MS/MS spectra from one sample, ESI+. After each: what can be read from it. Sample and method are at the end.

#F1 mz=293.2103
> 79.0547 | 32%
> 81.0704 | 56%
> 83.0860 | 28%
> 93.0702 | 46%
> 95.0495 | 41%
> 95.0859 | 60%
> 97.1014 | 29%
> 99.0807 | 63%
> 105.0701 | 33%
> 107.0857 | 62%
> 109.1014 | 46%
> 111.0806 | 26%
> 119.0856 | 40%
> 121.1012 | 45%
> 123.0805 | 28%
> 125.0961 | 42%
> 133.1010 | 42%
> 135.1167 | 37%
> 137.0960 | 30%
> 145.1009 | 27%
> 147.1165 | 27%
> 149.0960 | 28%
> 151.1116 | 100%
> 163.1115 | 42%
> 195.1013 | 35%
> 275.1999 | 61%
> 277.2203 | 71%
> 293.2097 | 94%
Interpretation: The ion is C18H29O3+. Likely class: Fatty Acyls. Possibly formed in the source. It comes off at 4.7 min.

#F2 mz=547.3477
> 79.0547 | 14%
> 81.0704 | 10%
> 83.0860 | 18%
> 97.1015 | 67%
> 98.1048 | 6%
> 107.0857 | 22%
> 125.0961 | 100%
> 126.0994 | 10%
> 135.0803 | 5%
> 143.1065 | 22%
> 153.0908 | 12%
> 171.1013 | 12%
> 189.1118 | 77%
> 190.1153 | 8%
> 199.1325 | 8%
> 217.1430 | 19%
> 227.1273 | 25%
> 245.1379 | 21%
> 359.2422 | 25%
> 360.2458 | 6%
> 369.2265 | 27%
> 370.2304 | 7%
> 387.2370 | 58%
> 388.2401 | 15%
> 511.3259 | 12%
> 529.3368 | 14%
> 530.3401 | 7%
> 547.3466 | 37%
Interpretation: C28H51O10+; most likely C28H50O10 as [M+H]+. No structure assigned. It comes off at 4.7 min.

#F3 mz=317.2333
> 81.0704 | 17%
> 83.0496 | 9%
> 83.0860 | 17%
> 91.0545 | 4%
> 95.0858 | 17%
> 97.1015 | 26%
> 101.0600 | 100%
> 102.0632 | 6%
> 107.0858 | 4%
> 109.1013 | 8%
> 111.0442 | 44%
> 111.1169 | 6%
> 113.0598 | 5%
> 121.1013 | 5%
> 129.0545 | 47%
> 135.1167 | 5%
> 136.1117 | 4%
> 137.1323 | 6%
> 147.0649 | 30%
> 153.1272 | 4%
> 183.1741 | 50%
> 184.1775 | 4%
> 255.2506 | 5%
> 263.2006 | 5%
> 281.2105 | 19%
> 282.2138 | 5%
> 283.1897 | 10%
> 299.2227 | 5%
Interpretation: C17H33O5+; most likely C17H32O5 as [M+H]+. No structure assigned. It comes off at 4.7 min.

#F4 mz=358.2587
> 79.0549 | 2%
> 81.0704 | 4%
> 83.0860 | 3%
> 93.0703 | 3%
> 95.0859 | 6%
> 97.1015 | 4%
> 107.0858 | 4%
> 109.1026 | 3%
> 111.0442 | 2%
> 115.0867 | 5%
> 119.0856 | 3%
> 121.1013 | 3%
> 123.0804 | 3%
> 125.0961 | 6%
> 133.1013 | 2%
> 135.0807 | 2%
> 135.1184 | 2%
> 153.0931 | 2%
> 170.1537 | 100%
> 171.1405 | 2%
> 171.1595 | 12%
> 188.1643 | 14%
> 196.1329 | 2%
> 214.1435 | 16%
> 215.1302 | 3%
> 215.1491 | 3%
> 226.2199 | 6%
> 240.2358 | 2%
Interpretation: Tentative composition C19H36NO5+. It comes off at 4.7 min.

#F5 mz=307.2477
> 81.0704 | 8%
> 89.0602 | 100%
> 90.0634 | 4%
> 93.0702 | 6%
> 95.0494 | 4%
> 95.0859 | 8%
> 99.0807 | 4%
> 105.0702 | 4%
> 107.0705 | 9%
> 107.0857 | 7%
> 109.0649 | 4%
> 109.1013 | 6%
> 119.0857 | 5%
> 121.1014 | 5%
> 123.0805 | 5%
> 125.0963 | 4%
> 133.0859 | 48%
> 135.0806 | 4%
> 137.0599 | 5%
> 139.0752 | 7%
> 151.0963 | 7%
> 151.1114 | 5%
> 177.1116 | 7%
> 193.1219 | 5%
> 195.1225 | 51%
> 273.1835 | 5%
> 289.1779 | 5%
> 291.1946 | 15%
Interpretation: C16H35O5+; most likely C16H34O5 as [M+H]+. No structure assigned. Likely class: Organooxygen compounds. It comes off at 4.8 min.
Chance of each structure for C16H34O5 [M+H]+: CCCCCCCCOCCOCCOCCOCCO (0.34); none of these (0.66)

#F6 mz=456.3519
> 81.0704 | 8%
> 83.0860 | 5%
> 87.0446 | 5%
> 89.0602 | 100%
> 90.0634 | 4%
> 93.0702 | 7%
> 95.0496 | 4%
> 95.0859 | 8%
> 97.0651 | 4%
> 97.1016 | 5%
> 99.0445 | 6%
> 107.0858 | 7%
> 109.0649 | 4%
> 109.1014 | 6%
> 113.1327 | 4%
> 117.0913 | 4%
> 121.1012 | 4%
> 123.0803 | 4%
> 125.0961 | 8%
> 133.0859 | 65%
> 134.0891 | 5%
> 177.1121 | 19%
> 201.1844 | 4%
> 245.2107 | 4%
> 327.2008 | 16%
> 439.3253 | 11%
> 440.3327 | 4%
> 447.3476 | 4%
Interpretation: C22H50NO8+; most likely C22H46O8 as [M+NH4]+. No structure assigned. Likely class: Organooxygen compounds. It comes off at 4.8 min.
Chance of each structure for C22H46O8 [M+NH4]+: CCCCCCCCOCCOCCOCCOCCOCCOCCOCCO (0.50); CCCCC(CC)COCCOCCOCCOCCOCCOCCOCCO (0.07); none of these (0.43)

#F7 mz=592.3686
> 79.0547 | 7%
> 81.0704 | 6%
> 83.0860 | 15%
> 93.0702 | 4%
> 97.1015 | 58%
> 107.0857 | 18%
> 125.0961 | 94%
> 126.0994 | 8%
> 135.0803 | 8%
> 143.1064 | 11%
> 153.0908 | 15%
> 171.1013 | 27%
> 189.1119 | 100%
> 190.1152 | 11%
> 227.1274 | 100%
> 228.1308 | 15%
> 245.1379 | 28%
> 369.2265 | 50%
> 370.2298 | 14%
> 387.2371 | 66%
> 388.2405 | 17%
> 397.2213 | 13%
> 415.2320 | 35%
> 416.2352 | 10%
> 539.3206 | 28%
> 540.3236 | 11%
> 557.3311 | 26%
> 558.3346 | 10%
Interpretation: C29H54NO11+; most likely C29H50O11 as [M+NH4]+. No structure assigned. It comes off at 4.8 min.

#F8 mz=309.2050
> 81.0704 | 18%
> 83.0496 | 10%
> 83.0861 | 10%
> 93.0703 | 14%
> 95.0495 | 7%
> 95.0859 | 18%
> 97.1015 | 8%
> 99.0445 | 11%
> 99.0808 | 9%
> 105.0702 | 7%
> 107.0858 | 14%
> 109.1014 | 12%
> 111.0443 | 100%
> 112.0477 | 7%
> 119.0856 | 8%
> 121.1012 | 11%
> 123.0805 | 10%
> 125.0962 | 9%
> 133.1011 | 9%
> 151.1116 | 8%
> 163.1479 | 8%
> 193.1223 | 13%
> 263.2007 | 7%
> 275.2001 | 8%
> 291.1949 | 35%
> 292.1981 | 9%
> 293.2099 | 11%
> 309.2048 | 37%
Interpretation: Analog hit: FA 18:3;O2 | [M+H-H2O]+ | delta +15.9949 | +O. 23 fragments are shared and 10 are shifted. That gives C18H29O4+. Treat the relationship as a lead only. It comes off at 4.8 min.

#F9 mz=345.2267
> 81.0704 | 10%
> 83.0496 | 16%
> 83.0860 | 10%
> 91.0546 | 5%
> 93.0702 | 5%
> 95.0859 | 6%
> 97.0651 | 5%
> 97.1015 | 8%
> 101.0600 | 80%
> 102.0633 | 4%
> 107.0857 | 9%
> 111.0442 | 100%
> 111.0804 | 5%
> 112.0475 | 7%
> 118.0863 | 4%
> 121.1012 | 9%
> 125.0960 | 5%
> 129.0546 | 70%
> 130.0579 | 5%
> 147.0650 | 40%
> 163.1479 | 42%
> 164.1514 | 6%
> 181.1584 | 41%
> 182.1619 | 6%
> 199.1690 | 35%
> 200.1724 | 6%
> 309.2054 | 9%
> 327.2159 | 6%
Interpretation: C18H33O6+; most likely C18H32O6 as [M+H]+. No structure assigned. It comes off at 4.9 min.
Chance of each structure for C18H32O6 [M+H]+: O=C(O)CCCCCCCCCCCOC(=O)CCCCC(=O)O (in silico) (0.12); none of these (0.88)

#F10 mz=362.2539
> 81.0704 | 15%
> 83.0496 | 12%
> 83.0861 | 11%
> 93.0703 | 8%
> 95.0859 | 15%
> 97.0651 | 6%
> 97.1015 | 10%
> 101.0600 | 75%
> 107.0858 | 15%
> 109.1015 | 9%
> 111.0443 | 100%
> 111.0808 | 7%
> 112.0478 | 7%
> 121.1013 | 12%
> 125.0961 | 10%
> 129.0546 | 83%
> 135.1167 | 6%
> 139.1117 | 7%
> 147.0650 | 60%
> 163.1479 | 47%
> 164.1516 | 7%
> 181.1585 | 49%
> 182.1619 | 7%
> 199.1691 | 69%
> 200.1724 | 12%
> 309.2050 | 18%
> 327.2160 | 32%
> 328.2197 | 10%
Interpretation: C18H36NO6+; most likely C18H32O6 as [M+NH4]+. No structure assigned. Likely class: Fatty Acyls. It comes off at 4.9 min.
Chance of each structure for C18H32O6 [M+NH4]+: O=C(O)CCCCCCCCCCCOC(=O)CCCCC(=O)O (in silico) (0.12); none of these (0.88)

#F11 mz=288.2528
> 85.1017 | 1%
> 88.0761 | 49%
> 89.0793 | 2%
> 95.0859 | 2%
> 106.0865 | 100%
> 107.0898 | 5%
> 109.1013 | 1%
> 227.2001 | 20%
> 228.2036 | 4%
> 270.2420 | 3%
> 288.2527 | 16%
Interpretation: Lauryl diethanolamide, CCCCCCCCCCCC(=O)N(CCO)CCO or a close isomer (C16H33NO3, [M+H]+). Likely class: Fatty Acyls. It comes off at 4.9 min.
Chance of each structure for C16H33NO3 [M+H]+: Lauryl diethanolamide, CCCCCCCCCCCC(=O)N(CCO)CCO (0.16); none of these (0.84)

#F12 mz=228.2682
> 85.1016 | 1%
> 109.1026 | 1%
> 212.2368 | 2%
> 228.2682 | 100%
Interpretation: The ion is C15H34N+. Likely class: Organonitrogen compounds. It comes off at 4.9 min.

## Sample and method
Listed for the study as a whole: Homo sapiens, environmental samples
Acquired on: Orbitrap (Q-Exactive)
Preparation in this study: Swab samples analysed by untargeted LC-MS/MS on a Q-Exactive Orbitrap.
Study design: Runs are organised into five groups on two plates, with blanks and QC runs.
Material: swab
